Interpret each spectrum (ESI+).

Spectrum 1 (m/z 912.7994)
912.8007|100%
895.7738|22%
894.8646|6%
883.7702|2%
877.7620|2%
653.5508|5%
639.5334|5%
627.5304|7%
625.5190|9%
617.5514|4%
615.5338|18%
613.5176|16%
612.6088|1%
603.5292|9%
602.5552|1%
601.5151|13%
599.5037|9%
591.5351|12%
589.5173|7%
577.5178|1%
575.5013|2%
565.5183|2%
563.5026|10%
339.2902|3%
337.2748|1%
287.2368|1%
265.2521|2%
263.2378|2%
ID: Assigned ions: 895.7738 C58H103O6+, 615.5338 C40H71O4+, 613.5176 C40H69O4+. [M+NH4]+ of TG 55:5, C58H102O6 (rule-based lipid annotation). Eluted at 10.3 min.

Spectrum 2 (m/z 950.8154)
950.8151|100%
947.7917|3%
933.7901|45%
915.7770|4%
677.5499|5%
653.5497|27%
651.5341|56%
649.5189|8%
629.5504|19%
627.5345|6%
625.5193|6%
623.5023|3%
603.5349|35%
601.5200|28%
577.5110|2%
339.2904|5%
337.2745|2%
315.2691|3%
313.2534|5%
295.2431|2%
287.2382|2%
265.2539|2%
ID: Main product ions: 933.7901 C61H105O6+, 653.5497 C43H73O4+, 651.5341 C43H71O4+, 629.5504 C41H73O4+, 603.5349 C39H71O4+, 601.5200 C39H69O4+. Level 3: TG 58:7 | C61H104O6 | [M+NH4]+. Sum composition; the individual chains are not resolved. Eluted at 10.3 min.

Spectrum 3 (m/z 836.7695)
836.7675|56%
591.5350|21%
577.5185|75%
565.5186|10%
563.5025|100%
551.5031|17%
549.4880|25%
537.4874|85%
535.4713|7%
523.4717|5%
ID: Level 3: TG 49:1 | C52H98O6 | [M+NH4]+. Eluted at 10.4 min.

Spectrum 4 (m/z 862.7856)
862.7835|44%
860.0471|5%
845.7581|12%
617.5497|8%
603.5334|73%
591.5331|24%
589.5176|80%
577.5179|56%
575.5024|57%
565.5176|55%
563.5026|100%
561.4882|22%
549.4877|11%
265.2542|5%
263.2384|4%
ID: Main product ions: 603.5334 C39H71O4+, 589.5176 C38H69O4+, 575.5024 C37H67O4+, 563.5026 C36H67O4+. [M+NH4]+ of TG 51:2, C54H100O6 (rule-based lipid annotation). Eluted at 10.4 min.

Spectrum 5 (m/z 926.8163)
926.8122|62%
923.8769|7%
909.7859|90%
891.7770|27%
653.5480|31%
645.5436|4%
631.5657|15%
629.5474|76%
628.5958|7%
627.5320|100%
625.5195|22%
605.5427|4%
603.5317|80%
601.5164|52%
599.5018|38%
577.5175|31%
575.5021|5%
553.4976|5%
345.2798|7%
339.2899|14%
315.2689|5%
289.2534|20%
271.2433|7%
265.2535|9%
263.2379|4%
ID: Fragment formulas: 891.7770 C59H103O5+, 631.5657 C41H75O4+, 625.5195 C41H69O4+, 599.5018 C39H67O4+, 577.5175 C37H69O4+, 289.2534 C20H33O+. Lipid: TG 56:5 (C59H104O6, [M+NH4]+). Eluted at 10.4 min.

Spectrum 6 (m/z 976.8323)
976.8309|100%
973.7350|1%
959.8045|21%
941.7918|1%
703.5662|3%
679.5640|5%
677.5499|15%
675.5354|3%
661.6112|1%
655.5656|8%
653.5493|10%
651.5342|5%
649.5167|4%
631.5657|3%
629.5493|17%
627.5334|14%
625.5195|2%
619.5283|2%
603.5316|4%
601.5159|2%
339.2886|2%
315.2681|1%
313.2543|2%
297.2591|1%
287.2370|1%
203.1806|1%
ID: Main product ions: 959.8045 C63H107O6+, 677.5499 C45H73O4+, 629.5493 C41H73O4+. triacylglycerol; TG 60:8; C63H106O6; [M+NH4]+. Eluted at 10.4 min.

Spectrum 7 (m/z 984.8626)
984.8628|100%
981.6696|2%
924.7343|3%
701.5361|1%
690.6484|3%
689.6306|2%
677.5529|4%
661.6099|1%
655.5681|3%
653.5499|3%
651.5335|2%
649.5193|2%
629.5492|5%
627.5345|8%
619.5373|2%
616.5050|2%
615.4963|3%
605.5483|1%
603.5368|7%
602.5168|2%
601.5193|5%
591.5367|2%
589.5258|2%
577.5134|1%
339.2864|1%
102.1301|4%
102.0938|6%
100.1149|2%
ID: No annotation. Eluted at 10.4 min.

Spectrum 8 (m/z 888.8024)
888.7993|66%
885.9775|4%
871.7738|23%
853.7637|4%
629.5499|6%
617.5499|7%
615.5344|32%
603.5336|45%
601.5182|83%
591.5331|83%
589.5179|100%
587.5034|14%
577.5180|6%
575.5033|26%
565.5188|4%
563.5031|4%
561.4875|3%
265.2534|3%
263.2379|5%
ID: Main product ions: 615.5344 C40H71O4+, 603.5336 C39H71O4+, 601.5182 C39H69O4+, 591.5331 C38H71O4+, 589.5179 C38H69O4+, 575.5033 C37H67O4+. triacylglycerol; TG 53:3; C56H102O6; [M+NH4]+. Eluted at 10.4 min.

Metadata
Sample origin: Homo sapiens
Material: white subcutaneous adipose tissue
Method: QTOF positive mode
Title: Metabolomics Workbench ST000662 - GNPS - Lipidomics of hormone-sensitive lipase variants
